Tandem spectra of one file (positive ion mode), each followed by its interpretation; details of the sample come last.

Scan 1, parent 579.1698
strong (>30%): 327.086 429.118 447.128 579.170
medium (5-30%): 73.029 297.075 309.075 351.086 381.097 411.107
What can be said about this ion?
C27H31O14+; most likely C27H30O14 as [M+H]+. No structure assigned. Retention time: 277 s.
Peak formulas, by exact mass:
- 73.029 = C3H5O2+
- 297.075 = C17H13O5+
- 309.075 = C18H13O5+
- 327.086 = C18H15O6+
- 351.086 = C20H15O6+
- 381.097 = C21H17O7+ loss of C6H14O7
- 411.107 = C22H19O8+ loss of C5H12O6
- 429.118 = C22H21O9+ loss of C5H10O5
- 447.128 = C22H23O10+ loss of C5H8O4
- 579.170 = C27H31O14+ (precursor)

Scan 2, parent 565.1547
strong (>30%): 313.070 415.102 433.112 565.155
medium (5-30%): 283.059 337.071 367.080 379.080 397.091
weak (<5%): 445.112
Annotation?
C26H29O14+; most likely C26H28O14 as [M+H]+. No structure assigned. Retention time: 277 s.
Peak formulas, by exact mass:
- 283.059 = C16H11O5+
- 313.070 = C17H13O6+
- 337.071 = C19H13O6+
- 367.080 = C20H15O7+ loss of C6H14O7
- 397.091 = C21H17O8+ loss of C5H12O6
- 415.102 = C21H19O9+ loss of C5H10O5
- 433.112 = C21H21O10+ loss of C5H8O4
- 445.112 = C22H21O10+ loss of C4H8O4
- 565.155 = C26H29O14+ (precursor)
Ranked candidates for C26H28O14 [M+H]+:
- O=c1cc(-c2ccc(O)cc2)oc2c(C3OC(CO)C(O)C(O)C3OC3OCC(O)C(O)C3O)c(O)cc(O)c12 0.34
- Isovitexin 2''-O-arabinoside, O=c1cc(-c2ccc(O)cc2)oc2cc(O)c(C3OC(CO)C(O)C(O)C3OC3OCC(O)C(O)C3O)c(O)c12 0.13
- something else 0.53

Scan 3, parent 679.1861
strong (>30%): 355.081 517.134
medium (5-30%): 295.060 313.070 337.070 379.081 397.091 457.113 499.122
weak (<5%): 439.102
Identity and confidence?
C31H35O17+; most likely C31H34O17 as [M+H]+. No structure assigned. Likely class: Flavonoids. Retention time: 277 s.
Peak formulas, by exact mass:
- 295.060 = C17H11O5+
- 313.070 = C17H13O6+
- 337.070 = C19H13O6+
- 355.081 = C19H15O7+
- 379.081 = C21H15O7+
- 397.091 = C21H17O8+
- 439.102 = C23H19O9+
- 457.113 = C23H21O10+
- 499.122 = C25H23O11+ loss of C6H12O6
- 517.134 = C25H25O12+ loss of C6H10O5

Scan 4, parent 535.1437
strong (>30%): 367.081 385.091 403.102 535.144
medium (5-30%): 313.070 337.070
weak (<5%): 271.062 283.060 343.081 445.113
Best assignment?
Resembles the [M+H]+ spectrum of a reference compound (O=c1c(-c2ccc(O)cc2)coc2c(C3OC(CO)C(O)C(OC4OCC(O)C(O)C4O)C3O)c(O)cc(O)c12, m/z 565.1552); the precursor differs by -CH2O. That gives C25H26O13 ([M+H]+). The link is tentative. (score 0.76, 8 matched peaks). Retention time: 278 s.
Peak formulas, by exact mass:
- 271.062 = C15H11O5+
- 283.060 = C16H11O5+
- 313.070 = C17H13O6+
- 337.070 = C19H13O6+ loss of C6H14O7
- 343.081 = C18H15O7+ loss of C7H12O6
- 367.081 = C20H15O7+ loss of C5H12O6
- 385.091 = C20H17O8+ loss of C5H10O5
- 403.102 = C20H19O9+ loss of C5H8O4
- 535.144 = C25H27O13+ (precursor)

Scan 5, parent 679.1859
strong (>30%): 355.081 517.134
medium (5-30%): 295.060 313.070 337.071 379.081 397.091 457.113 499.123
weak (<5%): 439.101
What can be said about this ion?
C31H35O17+; most likely C31H34O17 as [M+H]+. No structure assigned. Likely class: Flavonoids. Retention time: 278 s.
Peak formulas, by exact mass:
- 295.060 = C17H11O5+
- 313.070 = C17H13O6+
- 337.071 = C19H13O6+
- 355.081 = C19H15O7+
- 379.081 = C21H15O7+
- 397.091 = C21H17O8+
- 457.113 = C23H21O10+
- 499.123 = C25H23O11+ loss of C6H12O6
- 517.134 = C25H25O12+ loss of C6H10O5

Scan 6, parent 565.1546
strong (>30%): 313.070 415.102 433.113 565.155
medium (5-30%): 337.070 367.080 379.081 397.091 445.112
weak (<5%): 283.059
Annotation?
C26H29O14+; most likely C26H28O14 as [M+H]+. No structure assigned. Retention time: 278 s.
Peak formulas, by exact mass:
- 313.070 = C17H13O6+
- 337.070 = C19H13O6+
- 367.080 = C20H15O7+ loss of C6H14O7
- 397.091 = C21H17O8+ loss of C5H12O6
- 415.102 = C21H19O9+ loss of C5H10O5
- 433.113 = C21H21O10+ loss of C5H8O4
- 445.112 = C22H21O10+ loss of C4H8O4
- 565.155 = C26H29O14+ (precursor)
Ranked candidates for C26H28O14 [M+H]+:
- O=c1cc(-c2ccc(O)cc2)oc2c(C3OC(CO)C(O)C(O)C3OC3OCC(O)C(O)C3O)c(O)cc(O)c12 0.34
- Isovitexin 2''-O-arabinoside, O=c1cc(-c2ccc(O)cc2)oc2cc(O)c(C3OC(CO)C(O)C(O)C3OC3OCC(O)C(O)C3O)c(O)c12 0.13
- something else 0.53

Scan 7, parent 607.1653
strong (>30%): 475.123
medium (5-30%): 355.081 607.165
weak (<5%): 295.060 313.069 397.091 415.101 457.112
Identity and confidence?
C28H31O15+; most likely C28H30O15 as [M+H]+. No structure assigned. Retention time: 279 s.
Peak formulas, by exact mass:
- 355.081 = C19H15O7+
- 415.101 = C21H19O9+ loss of C7H12O6
- 457.112 = C23H21O10+ loss of C5H10O5
- 475.123 = C23H23O11+ loss of C5H8O4
- 607.165 = C28H31O15+ (precursor)

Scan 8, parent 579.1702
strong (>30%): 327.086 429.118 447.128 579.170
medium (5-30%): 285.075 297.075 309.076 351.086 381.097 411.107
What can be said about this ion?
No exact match. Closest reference: Puerarin 6''-O-xyloside, O=c1c(-c2ccc(O)cc2)coc2c(C3OC(COC4OCC(O)C(O)C4O)C(O)C(O)C3O)c(O)ccc12 ([M+H]+ 549.1603), shifted by +30.0106 (+CH2O). So [M+H]+ of C27H30O14. Treat the relationship as a lead only. Retention time: 279 s.
Peak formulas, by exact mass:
- 285.075 = C16H13O5+
- 297.075 = C17H13O5+
- 309.076 = C18H13O5+
- 327.086 = C18H15O6+
- 351.086 = C20H15O6+
- 381.097 = C21H17O7+ loss of C6H14O7
- 411.107 = C22H19O8+ loss of C5H12O6
- 429.118 = C22H21O9+ loss of C5H10O5
- 447.128 = C22H23O10+ loss of C5H8O4
- 579.170 = C27H31O14+ (precursor)

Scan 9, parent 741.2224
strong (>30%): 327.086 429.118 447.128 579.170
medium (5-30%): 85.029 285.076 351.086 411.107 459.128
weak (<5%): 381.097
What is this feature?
C33H41O19+; most likely C33H40O19 as [M+H]+. No structure assigned. Retention time: 279 s.
Peak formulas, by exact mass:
- 85.029 = C4H5O2+
- 285.076 = C16H13O5+
- 327.086 = C18H15O6+
- 351.086 = C20H15O6+
- 381.097 = C21H17O7+
- 411.107 = C22H19O8+
- 429.118 = C22H21O9+
- 447.128 = C22H23O10+
- 459.128 = C23H23O10+
- 579.170 = C27H31O14+ loss of C6H10O5

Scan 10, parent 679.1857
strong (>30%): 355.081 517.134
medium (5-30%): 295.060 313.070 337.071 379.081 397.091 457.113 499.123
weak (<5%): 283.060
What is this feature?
C31H35O17+; most likely C31H34O17 as [M+H]+. No structure assigned. Likely class: Flavonoids. Retention time: 279 s.
Peak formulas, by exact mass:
- 295.060 = C17H11O5+
- 313.070 = C17H13O6+
- 337.071 = C19H13O6+
- 355.081 = C19H15O7+
- 379.081 = C21H15O7+
- 397.091 = C21H17O8+
- 457.113 = C23H21O10+
- 499.123 = C25H23O11+ loss of C6H12O6
- 517.134 = C25H25O12+ loss of C6H10O5

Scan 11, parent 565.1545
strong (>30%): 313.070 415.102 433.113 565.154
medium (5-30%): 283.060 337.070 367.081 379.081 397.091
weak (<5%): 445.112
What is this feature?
C26H29O14+; most likely C26H28O14 as [M+H]+. No structure assigned. Retention time: 279 s.
Peak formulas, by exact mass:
- 283.060 = C16H11O5+
- 313.070 = C17H13O6+
- 337.070 = C19H13O6+
- 367.081 = C20H15O7+ loss of C6H14O7
- 397.091 = C21H17O8+ loss of C5H12O6
- 415.102 = C21H19O9+ loss of C5H10O5
- 433.113 = C21H21O10+ loss of C5H8O4
- 445.112 = C22H21O10+ loss of C4H8O4
- 565.154 = C26H29O14+ (precursor)
Ranked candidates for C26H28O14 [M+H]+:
- O=c1cc(-c2ccc(O)cc2)oc2c(C3OC(CO)C(O)C(O)C3OC3OCC(O)C(O)C3O)c(O)cc(O)c12 0.34
- Isovitexin 2''-O-arabinoside, O=c1cc(-c2ccc(O)cc2)oc2cc(O)c(C3OC(CO)C(O)C(O)C3OC3OCC(O)C(O)C3O)c(O)c12 0.13
- something else 0.53

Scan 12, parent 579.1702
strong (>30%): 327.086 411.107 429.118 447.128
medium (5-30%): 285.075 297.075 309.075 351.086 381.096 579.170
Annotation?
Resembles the [M+H]+ spectrum of Puerarin 6''-O-xyloside (O=c1c(-c2ccc(O)cc2)coc2c(C3OC(COC4OCC(O)C(O)C4O)C(O)C(O)C3O)c(O)ccc12, m/z 549.1603); the precursor differs by +CH2O. Likely C27H30O14, observed as [M+H]+. Treat the relationship as a lead only. Co-elutes with scan 9, which gives this ion as a fragment: possibly formed in the source. Retention time: 280 s.
Peak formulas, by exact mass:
- 285.075 = C16H13O5+
- 297.075 = C17H13O5+
- 309.075 = C18H13O5+
- 327.086 = C18H15O6+
- 351.086 = C20H15O6+
- 381.096 = C21H17O7+ loss of C6H14O7
- 411.107 = C22H19O8+ loss of C5H12O6
- 429.118 = C22H21O9+ loss of C5H10O5
- 447.128 = C22H23O10+ loss of C5H8O4
- 579.170 = C27H31O14+ (precursor)

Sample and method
Sample origin: Beta vulgaris
Mass spectrometer: Orbitrap Fusion
Setting: botanical garden, adult live plants
Material: leaf
Project: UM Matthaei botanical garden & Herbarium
